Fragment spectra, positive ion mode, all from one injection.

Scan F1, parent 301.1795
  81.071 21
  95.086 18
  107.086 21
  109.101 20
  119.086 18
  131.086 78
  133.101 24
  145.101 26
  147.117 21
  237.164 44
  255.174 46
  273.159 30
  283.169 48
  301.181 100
Composition C19H25O3+; not identified further. RT 223 s.
Annotated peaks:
  81.071 C6H9+
  95.086 C7H11+
  107.086 C8H11+
  109.101 C8H13+
  119.086 C9H11+
  131.086 C10H11+
  133.101 C10H13+
  145.101 C11H13+
  147.117 C11H15+
  237.164 C18H21+ loss of CH2O2 + H2O
  255.174 C18H23O+ loss of CH2O2
  283.169 C19H23O2+ loss of H2O
  301.181 C19H25O3+ precursor

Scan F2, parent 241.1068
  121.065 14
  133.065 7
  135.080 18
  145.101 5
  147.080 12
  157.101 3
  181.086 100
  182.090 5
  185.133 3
Ion C12H17O5+, likely [M+H]+ of C12H16O5; structure open. RT 225 s.
Annotated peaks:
  121.065 C8H9O+
  133.065 C9H9O+
  135.080 C9H11O+
  145.101 C11H13+ loss of CH4O5
  147.080 C10H11O+ loss of C2H6O4
  181.086 C10H13O3+ loss of C2H4O2

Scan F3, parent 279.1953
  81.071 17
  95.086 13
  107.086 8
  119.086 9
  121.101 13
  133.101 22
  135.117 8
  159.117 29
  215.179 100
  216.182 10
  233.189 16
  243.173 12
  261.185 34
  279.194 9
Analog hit: 12,15-dihydroxy-7-methyl-8-oxabicyclo[11.3.0]hexadeca-2,10-dien-9-one | CC1CCCC=CC2CC(O)CC2C(O)C=CC(=O)O1 | [M+H-H2O]+ | delta +16.0313 | +CH4. (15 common, 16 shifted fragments) Ion formula C17H27O3+. The scaffold is a hypothesis. RT 226 s.
Annotated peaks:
  81.071 C6H9+
  95.086 C7H11+
  107.086 C8H11+
  119.086 C9H11+
  121.101 C9H13+
  133.101 C10H13+
  135.117 C10H15+
  159.117 C12H15+
  215.179 C16H23+ loss of CH2O2 + H2O
  233.189 C16H25O+ loss of CH2O2
  261.185 C17H25O2+ loss of H2O
  279.194 C17H27O3+ precursor

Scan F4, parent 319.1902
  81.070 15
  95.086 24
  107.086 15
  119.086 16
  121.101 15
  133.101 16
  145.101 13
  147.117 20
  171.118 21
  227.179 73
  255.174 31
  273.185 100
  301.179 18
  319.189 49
Level 3: related to the [M+H]+ ion of Gibberellin A12, C=C1CC23CC1CCC2C1(C)CCCC(C)(C(=O)O)C1C3C(=O)O, with -CH2 (-14.0157 Da). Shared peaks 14, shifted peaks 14. Ion C19H27O4+, neutral C19H26O4. The formula is firmer than the structure. RT 239 s.
Annotated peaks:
  81.070 C6H9+
  95.086 C7H11+
  107.086 C8H11+
  119.086 C9H11+
  121.101 C9H13+
  133.101 C10H13+
  145.101 C11H13+
  147.117 C11H15+
  171.118 C13H15+
  227.179 C17H23+ loss of C2H4O4
  255.174 C18H23O+ loss of CH2O2 + H2O
  273.185 C18H25O2+ loss of CH2O2
  301.179 C19H25O3+ loss of H2O
  319.189 C19H27O4+ precursor

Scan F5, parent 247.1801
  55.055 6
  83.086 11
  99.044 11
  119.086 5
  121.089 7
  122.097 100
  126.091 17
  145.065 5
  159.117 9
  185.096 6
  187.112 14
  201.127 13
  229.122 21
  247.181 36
Composition C15H23N2O+; not identified further. RT 246 s.
Annotated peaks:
  55.055 C4H7+
  83.086 C6H11+
  119.086 C9H11+
  122.097 C8H12N+
  126.091 C7H12NO+
  145.065 C10H9O+
  159.117 C12H15+ loss of C3H8N2O
  187.112 C13H15O+ loss of C2H8N2
  201.127 C14H17O+ loss of CH6N2
  247.181 C15H23N2O+ precursor

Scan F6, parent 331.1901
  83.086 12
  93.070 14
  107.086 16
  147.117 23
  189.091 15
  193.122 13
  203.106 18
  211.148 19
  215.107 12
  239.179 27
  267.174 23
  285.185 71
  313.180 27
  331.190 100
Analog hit: Gibberellin A12 | C=C1CC23CC1CCC2C1(C)CCCC(C)(C(=O)O)C1C3C(=O)O | [M+H]+ | delta -2.0157 | -H2. 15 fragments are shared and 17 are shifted. So [M+H]+ of C20H26O4. The formula is firmer than the structure. RT 249 s.
Annotated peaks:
  93.070 C7H9+
  107.086 C8H11+
  147.117 C11H15+
  189.091 C12H13O2+
  193.122 C12H17O2+
  211.148 C16H19+
  215.107 C14H15O2+
  239.179 C18H23+ loss of C2H4O4
  267.174 C19H23O+ loss of CH2O2 + H2O
  285.185 C19H25O2+ loss of CH2O2
  313.180 C20H25O3+ loss of H2O
  331.190 C20H27O4+ precursor

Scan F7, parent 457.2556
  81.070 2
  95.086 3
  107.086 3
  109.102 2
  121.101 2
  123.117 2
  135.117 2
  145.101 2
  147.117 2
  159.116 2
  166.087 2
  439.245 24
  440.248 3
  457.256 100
Ion C25H38NaO6+, likely [M+Na]+ of C25H38O6; structure open. RT 251 s.
Annotated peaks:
  81.070 C6H9+
  95.086 C7H11+
  107.086 C8H11+
  109.102 C8H13+
  121.101 C9H13+
  123.117 C9H15+
  135.117 C10H15+
  145.101 C11H13+
  147.117 C11H15+
  159.116 C12H15+
  439.245 C25H36NaO5+ loss of H2O
  457.256 C25H38NaO6+ precursor

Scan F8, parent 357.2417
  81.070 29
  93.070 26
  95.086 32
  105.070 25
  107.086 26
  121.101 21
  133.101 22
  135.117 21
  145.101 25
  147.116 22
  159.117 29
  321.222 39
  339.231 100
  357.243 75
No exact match. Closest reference: Gitoxigenin, CC12CCC(O)CC1CCC1C2CCC2(C)C(C3=CC(=O)OC3)C(O)CC12O ([M+H-H2O]+ 373.2373), shifted by -15.9949 (-O). 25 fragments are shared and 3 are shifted. Ion formula C23H33O3+. Treat the relationship as a lead only. RT 255 s.
Annotated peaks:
  81.070 C6H9+
  93.070 C7H9+
  95.086 C7H11+
  105.070 C8H9+
  107.086 C8H11+
  121.101 C9H13+
  133.101 C10H13+
  135.117 C10H15+
  145.101 C11H13+
  147.116 C11H15+
  159.117 C12H15+
  321.222 C23H29O+ loss of 2 H2O
  339.231 C23H31O2+ loss of H2O
  357.243 C23H33O3+ precursor

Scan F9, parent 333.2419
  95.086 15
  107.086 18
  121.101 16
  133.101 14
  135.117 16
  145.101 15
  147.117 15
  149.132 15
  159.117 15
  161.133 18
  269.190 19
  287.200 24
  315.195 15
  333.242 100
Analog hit: 17beta-hydroxy-5beta-estran-3-one | CC12CCC3C4CCC(=O)CC4CCC3C1CCC2O | [M+H]+ | delta +56.0262 | +C3H4O. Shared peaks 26, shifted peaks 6. Likely C21H32O3, observed as [M+H]+. The formula is firmer than the structure. RT 255 s.
Annotated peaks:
  95.086 C7H11+
  107.086 C8H11+
  121.101 C9H13+
  133.101 C10H13+
  135.117 C10H15+
  145.101 C11H13+
  147.117 C11H15+
  149.132 C11H17+
  159.117 C12H15+
  161.133 C12H17+
  269.190 C19H25O+ loss of C2H8O2
  333.242 C21H33O3+ precursor

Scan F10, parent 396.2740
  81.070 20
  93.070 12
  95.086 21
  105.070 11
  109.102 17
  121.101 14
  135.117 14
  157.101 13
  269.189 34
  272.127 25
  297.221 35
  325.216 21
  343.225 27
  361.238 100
Ion C22H38NO5+, likely [M+NH4]+ of C22H34O5; structure open. Likely class: Steroids and steroid derivatives. RT 258 s.
Annotated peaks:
  81.070 C6H9+
  93.070 C7H9+
  95.086 C7H11+
  105.070 C8H9+
  109.102 C8H13+
  121.101 C9H13+
  135.117 C10H15+
  157.101 C12H13+
  297.221 C21H29O+ loss of CH9NO4
  325.216 C22H29O2+ loss of H9NO3
  361.238 C22H33O4+ loss of H2O + NH3

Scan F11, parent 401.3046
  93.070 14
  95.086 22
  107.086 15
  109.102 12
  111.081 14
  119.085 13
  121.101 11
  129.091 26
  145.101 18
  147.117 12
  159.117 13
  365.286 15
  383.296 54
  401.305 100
Level 3: related to the [M+H]+ ion of 9-acetyl-17-hydroxy-10,14-dimethyl-20-oxahexacyclo[11.9.0.0<2,10>.0<4,9>.0<14, 19>.0<19,21>]docosane, CC(=O)C12CCCCC1CC1C3CC4OC45CC(O)CCC5(C)C3CCC12C, with +CH2 (+14.0157 Da). (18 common, 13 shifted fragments) Ion C26H41O3+, neutral C26H40O3. The link is tentative. RT 260 s.
Annotated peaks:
  93.070 C7H9+
  95.086 C7H11+
  107.086 C8H11+
  109.102 C8H13+
  119.085 C9H11+
  121.101 C9H13+
  145.101 C11H13+
  147.117 C11H15+
  159.117 C12H15+
  383.296 C26H39O2+ loss of H2O
  401.305 C26H41O3+ precursor

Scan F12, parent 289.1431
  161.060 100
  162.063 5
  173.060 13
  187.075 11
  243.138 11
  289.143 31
Composition C17H21O4+; not identified further. RT 261 s.
Annotated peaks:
  161.060 C10H9O2+
  173.060 C11H9O2+
  187.075 C12H11O2+
  243.138 C16H19O2+ loss of CH2O2
  289.143 C17H21O4+ precursor

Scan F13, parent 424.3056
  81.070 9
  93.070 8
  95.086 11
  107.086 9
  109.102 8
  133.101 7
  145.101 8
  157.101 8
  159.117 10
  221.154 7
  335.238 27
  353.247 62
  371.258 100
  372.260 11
Composition C24H42NO5+; not identified further. RT 263 s.
Annotated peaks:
  81.070 C6H9+
  93.070 C7H9+
  95.086 C7H11+
  107.086 C8H11+
  109.102 C8H13+
  133.101 C10H13+
  145.101 C11H13+
  157.101 C12H13+
  159.117 C12H15+
  221.154 C14H21O2+
  335.238 C24H31O+ loss of H11NO4
  353.247 C24H33O2+ loss of H9NO3
  371.258 C24H35O3+ loss of 2 H2O + NH3

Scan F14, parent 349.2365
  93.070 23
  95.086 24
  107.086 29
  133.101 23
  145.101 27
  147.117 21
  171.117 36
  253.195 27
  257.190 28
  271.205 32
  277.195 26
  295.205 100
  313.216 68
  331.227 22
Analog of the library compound (CC(CCC(=O)O)C1CCC2C3C(=O)C(O)C4CC(O)CCC4(C)C3CCC12C); mass difference -58.0419, -C3H6O. (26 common, 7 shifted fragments) Ion C21H33O4+, neutral C21H32O4. The link is tentative. RT 265 s.
Annotated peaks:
  93.070 C7H9+
  95.086 C7H11+
  107.086 C8H11+
  133.101 C10H13+
  145.101 C11H13+
  147.117 C11H15+
  171.117 C13H15+
  277.195 C21H25+ loss of H8O4
  295.205 C21H27O+ loss of 3 H2O
  313.216 C21H29O2+ loss of 2 H2O
  331.227 C21H31O3+ loss of H2O

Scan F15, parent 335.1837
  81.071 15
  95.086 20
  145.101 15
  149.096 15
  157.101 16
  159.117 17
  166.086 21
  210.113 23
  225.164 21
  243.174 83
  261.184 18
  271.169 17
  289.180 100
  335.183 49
Ion C19H27O5+, likely [M+H]+ of C19H26O5; structure open. RT 267 s.
Annotated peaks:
  81.071 C6H9+
  95.086 C7H11+
  145.101 C11H13+
  149.096 C10H13O+
  157.101 C12H13+
  159.117 C12H15+
  225.164 C17H21+
  243.174 C17H23O+ loss of C2H4O4
  271.169 C18H23O2+ loss of CH2O2 + H2O
  289.180 C18H25O3+ loss of CH2O2
  335.183 C19H27O5+ precursor

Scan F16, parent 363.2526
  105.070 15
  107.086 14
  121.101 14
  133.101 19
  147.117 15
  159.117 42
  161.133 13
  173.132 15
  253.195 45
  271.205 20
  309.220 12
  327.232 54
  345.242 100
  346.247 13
Ion C22H35O4+, likely [M+H]+ of C22H34O4; structure open. Likely class: Steroids and steroid derivatives. RT 274 s.
Annotated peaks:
  105.070 C8H9+
  107.086 C8H11+
  121.101 C9H13+
  133.101 C10H13+
  147.117 C11H15+
  159.117 C12H15+
  161.133 C12H17+
  173.132 C13H17+
  253.195 C19H25+
  271.205 C19H27O+ loss of C3H8O3
  327.232 C22H31O2+ loss of 2 H2O
  345.242 C22H33O3+ loss of H2O
Ranked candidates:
  Dinorhyocholic acid, CC(C(=O)O)C1CCC2C3C(O)C(O)C4CC(O)CCC4(C)C3CCC12C as [M+H-H2O]+: 0.12
  CC1C(=O)OC2CC3C4CCC5CC(O)C(O)CC5(C)C4CCC3(C)C21 as [M+H]+: 0.09
  CC(C(=O)O)C1CCC2C3CCC4CC(O)CCC4(C)C3C(=O)CC12C as [M+H]+: 0.08
  Dinoravicholic acid, CC(C(=O)O)C1C(O)CC2C3C(O)CC4CC(O)CCC4(C)C3CCC21C as [M+H-H2O]+: 0.07
  not listed: 0.64

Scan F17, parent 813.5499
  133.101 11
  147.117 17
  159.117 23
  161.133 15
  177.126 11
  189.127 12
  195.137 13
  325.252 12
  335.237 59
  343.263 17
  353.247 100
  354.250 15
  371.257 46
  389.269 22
Composition C48H77O10+; not identified further. RT 282 s.
Annotated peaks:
  133.101 C10H13+
  147.117 C11H15+
  159.117 C12H15+
  161.133 C12H17+
  189.127 C13H17O+
  195.137 C12H19O2+
  325.252 C23H33O+
  335.237 C24H31O+
  343.263 C23H35O2+
  353.247 C24H33O2+
  389.269 C24H37O4+
Ranked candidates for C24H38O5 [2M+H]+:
  CC(CCC(=O)O)C1CCC2C3C(O)C(=O)C4CC(O)CCC4(C)C3CCC12C: 0.14
  not listed: 0.86

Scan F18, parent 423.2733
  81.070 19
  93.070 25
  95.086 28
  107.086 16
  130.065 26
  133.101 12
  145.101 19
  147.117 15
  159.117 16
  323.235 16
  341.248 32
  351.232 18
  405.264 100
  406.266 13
Ion C24H39O6+, likely [M+H]+ of C24H38O6; structure open. RT 290 s.
Annotated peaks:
  81.070 C6H9+
  93.070 C7H9+
  95.086 C7H11+
  107.086 C8H11+
  133.101 C10H13+
  145.101 C11H13+
  147.117 C11H15+
  159.117 C12H15+
  341.248 C23H33O2+ loss of CH6O4
  351.232 C24H31O2+ loss of H8O4
  405.264 C24H37O5+ loss of H2O

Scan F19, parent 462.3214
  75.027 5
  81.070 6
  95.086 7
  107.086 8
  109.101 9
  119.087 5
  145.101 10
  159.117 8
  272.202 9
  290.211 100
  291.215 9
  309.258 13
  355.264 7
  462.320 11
Composition C27H44NO5+; not identified further. RT 298 s.
Annotated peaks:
  81.070 C6H9+
  95.086 C7H11+
  107.086 C8H11+
  109.101 C8H13+
  119.087 C9H11+
  145.101 C11H13+
  159.117 C12H15+
  272.202 C18H26NO+
  290.211 C18H28NO2+
  309.258 C23H33+
  355.264 C24H35O2+
  462.320 C27H44NO5+ precursor

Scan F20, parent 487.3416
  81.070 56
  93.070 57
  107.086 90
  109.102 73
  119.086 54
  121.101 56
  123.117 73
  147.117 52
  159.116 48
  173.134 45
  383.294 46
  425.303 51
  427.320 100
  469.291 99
Composition C30H47O5+; not identified further. RT 299 s.
Annotated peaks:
  81.070 C6H9+
  93.070 C7H9+
  107.086 C8H11+
  109.102 C8H13+
  119.086 C9H11+
  121.101 C9H13+
  123.117 C9H15+
  147.117 C11H15+
  159.116 C12H15+
  383.294 C26H39O2+
  427.320 C28H43O3+ loss of C2H4O2

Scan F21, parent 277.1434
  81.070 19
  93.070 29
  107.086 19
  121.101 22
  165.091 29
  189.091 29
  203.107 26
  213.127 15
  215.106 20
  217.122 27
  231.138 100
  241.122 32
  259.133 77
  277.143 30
Level 3: related to the [M+H]+ ion of Alloalantolactone, C=C1C(=O)OC2CC3(C)CCCC(C)=C3CC12, with +CO2 (+43.9898 Da). 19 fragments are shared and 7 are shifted. That gives C16H20O4 ([M+H]+). The link is tentative. RT 304 s.
Annotated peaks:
  81.070 C6H9+
  93.070 C7H9+
  107.086 C8H11+
  121.101 C9H13+
  165.091 C10H13O2+
  189.091 C12H13O2+ loss of C4H8O2
  203.107 C13H15O2+ loss of C3H6O2
  231.138 C15H19O2+ loss of CH2O2
  241.122 C16H17O2+ loss of 2 H2O
  259.133 C16H19O3+ loss of H2O
  277.143 C16H21O4+ precursor

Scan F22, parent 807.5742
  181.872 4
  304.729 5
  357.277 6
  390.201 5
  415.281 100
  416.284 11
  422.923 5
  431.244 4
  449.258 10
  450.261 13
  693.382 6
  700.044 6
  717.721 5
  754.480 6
Composition C48H80NaO8+; not identified further. RT 309 s.
Annotated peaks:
  357.277 C22H38NaO2+
  415.281 C24H40NaO4+
  431.244 C25H35O6+
  450.261 C25H38O7+•

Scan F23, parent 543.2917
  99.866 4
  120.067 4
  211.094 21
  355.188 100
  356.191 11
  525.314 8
Ion C29H44NaO8+, likely [M+Na]+ of C29H44O8; structure open. RT 313 s.
Annotated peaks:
  211.094 C9H16NaO4+
  355.188 C20H28NaO4+

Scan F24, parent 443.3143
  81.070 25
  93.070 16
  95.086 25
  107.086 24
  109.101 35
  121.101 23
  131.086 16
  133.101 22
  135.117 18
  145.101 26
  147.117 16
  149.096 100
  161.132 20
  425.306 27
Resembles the [M+H]+ spectrum of Methyl glycyrrhetinate (COC(=O)C1(C)CCC2(C)CCC3(C)C(=CC(=O)C4C5(C)CCC(O)C(C)(C)C5CCC43C)C2C1, m/z 485.3625); the precursor differs by -C3H6. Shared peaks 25, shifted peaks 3. That gives C28H42O4 ([M+H]+). The scaffold is a hypothesis. RT 314 s.
Annotated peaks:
  81.070 C6H9+
  93.070 C7H9+
  95.086 C7H11+
  107.086 C8H11+
  109.101 C8H13+
  121.101 C9H13+
  131.086 C10H11+
  133.101 C10H13+
  135.117 C10H15+
  145.101 C11H13+
  147.117 C11H15+
  149.096 C10H13O+
  161.132 C12H17+

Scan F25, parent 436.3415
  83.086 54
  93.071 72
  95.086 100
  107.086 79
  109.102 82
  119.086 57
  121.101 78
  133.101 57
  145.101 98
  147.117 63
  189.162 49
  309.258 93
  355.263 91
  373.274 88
Ion C26H46NO4+, likely [M+NH4]+ of C26H42O4; structure open. RT 325 s.
Annotated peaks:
  83.086 C6H11+
  93.071 C7H9+
  95.086 C7H11+
  107.086 C8H11+
  109.102 C8H13+
  119.086 C9H11+
  121.101 C9H13+
  133.101 C10H13+
  145.101 C11H13+
  147.117 C11H15+
  309.258 C23H33+
  355.263 C24H35O2+ loss of C2H11NO2
  373.274 C24H37O3+ loss of C2H9NO
Ranked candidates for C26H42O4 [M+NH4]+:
  CCOC(=O)CCC(C)C1CCC2C3CCC4CC(O)CCC4(C)C3CC(=O)C12C (in silico): 0.19
  COC(=O)CCC(C)C1CCC2C3CCC4CC(OC)CCC4(C)C3CC(=O)C12C: 0.06
  CCC1C(=O)C2C3CCC(C(C)CCC(=O)O)C3(C)CCC2C2(C)CCC(O)CC12: 0.03
  Maxacalcitol, C=C1C(=CC=C2CCCC3(C)C2CCC3C(C)OCCC(C)(C)O)CC(O)CC1O: 0.03
  not listed: 0.69

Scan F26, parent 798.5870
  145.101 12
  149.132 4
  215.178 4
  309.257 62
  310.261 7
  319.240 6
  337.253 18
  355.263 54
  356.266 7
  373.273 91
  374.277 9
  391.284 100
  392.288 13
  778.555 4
Composition C48H80NO8+; not identified further. This ion alone may not settle the call. RT 325 s.
Annotated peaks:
  145.101 C11H13+
  149.132 C11H17+
  309.257 C23H33+
  337.253 C24H33O+
  355.263 C24H35O2+
  373.273 C24H37O3+
  391.284 C24H39O4+

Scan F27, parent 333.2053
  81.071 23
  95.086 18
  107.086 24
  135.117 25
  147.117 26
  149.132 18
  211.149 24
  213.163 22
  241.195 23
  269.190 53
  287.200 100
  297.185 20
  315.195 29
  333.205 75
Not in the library, but it fragments like a known compound (C=CC1(C)CC(O)C2(CCC3C(C)(C(=O)O)CCCC3(C)C2=O)C1) offset by -2.0157 = -H2. (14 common, 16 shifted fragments) Ion C20H29O4+, neutral C20H28O4. The scaffold is a hypothesis. RT 326 s.
Annotated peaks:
  107.086 C8H11+
  135.117 C10H15+
  147.117 C11H15+
  149.132 C11H17+
  211.149 C16H19+
  213.163 C16H21+
  241.195 C18H25+ loss of C2H4O4
  269.190 C19H25O+ loss of CH2O2 + H2O
  287.200 C19H27O2+ loss of CH2O2
  297.185 C20H25O2+ loss of 2 H2O
  315.195 C20H27O3+ loss of H2O
  333.205 C20H29O4+ precursor

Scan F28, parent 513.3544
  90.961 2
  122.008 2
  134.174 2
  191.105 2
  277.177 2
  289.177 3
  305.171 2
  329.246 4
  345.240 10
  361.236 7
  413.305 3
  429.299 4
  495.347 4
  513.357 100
Ion C30H50NaO5+, likely [M+Na]+ of C30H50O5; structure open. RT 332 s.
Annotated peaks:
  191.105 C10H16NaO2+
  277.177 C15H26NaO3+
  289.177 C16H26NaO3+
  329.246 C20H34NaO2+
  345.240 C20H34NaO3+
  361.236 C20H34NaO4+
  413.305 C27H41O3+
  429.299 C25H42NaO4+ loss of C5H8O
  495.347 C30H48NaO4+ loss of H2O
  513.357 C30H50NaO5+ precursor

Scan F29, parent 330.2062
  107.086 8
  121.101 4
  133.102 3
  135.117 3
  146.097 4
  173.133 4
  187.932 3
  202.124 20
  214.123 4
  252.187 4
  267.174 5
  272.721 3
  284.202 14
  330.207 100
Ion C20H28NO3+, likely [M+H]+ of C20H27NO3; structure open. RT 355 s.
Annotated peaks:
  107.086 C8H11+
  121.101 C9H13+
  133.102 C10H13+
  135.117 C10H15+
  146.097 C10H12N+
  173.133 C13H17+
  202.124 C13H16NO+
  214.123 C14H16NO+
  252.187 C19H24+•
  267.174 C19H23O+ loss of CH5NO2
  284.202 C19H26NO+ loss of CH2O2
  330.207 C20H28NO3+ precursor
Ranked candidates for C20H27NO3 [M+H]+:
  CC(C)c1ccc2c(c1)NC(=O)CC1C(C)(C(=O)O)CCCC21C: 0.30
  CC(C)c1ccc2c(c1)C(=NO)CC1C(C)(C(=O)O)CCCC21C: 0.14
  CC1(C(=O)O)CCCC2(C)C1CCC1(C)C3=C(CCC12)C(=O)N=C3 (in silico): 0.07
  not listed: 0.49

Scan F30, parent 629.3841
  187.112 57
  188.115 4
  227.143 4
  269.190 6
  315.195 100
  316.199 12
Composition C40H53O6+; not identified further. RT 363 s.
Annotated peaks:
  187.112 C13H15O+
  269.190 C19H25O+
  315.195 C20H27O3+

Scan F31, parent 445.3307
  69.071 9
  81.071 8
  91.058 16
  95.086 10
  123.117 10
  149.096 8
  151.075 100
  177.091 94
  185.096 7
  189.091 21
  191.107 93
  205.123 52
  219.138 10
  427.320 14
Composition C28H45O4+; not identified further. Likely class: Prenol lipids. RT 451 s.
Annotated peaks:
  69.071 C5H9+
  81.071 C6H9+
  95.086 C7H11+
  123.117 C9H15+
  149.096 C10H13O+
  151.075 C9H11O2+
  177.091 C11H13O2+
  185.096 C13H13O+
  189.091 C12H13O2+
  191.107 C12H15O2+
  205.123 C13H17O2+
  219.138 C14H19O2+
  427.320 C28H43O3+ loss of H2O

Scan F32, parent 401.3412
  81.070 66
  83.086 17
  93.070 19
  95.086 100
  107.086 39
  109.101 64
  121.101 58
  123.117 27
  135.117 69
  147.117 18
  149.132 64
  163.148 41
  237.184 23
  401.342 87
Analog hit: Lithocholic acid | CC(CCC(=O)O)C1CCC2C3CCC4CC(O)CCC4(C)C3CCC12C | [M+H-H2O]+ | delta +42.0470 | +C3H6. (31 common, 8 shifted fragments) That gives C27H45O2+. RT 466 s.
Annotated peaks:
  81.070 C6H9+
  83.086 C6H11+
  93.070 C7H9+
  95.086 C7H11+
  107.086 C8H11+
  109.101 C8H13+
  121.101 C9H13+
  123.117 C9H15+
  135.117 C10H15+
  147.117 C11H15+
  149.132 C11H17+
  163.148 C12H19+
  401.342 C27H45O2+ precursor

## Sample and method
Organism or sample type: Rattus norvegicus
Instrument: Q Exactive
Extract: methanol-water methanol-water (1:1)
Material: feces
Treatment: prebiotic diet (GOS and polydextrose)
Time: time point 2
Latitude and longitude as deposited: 42.06 N, 87.67 W
Strain: Sprague Dawley
Method: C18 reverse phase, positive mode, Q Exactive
Project: ONR Primary - Stool and Plasma
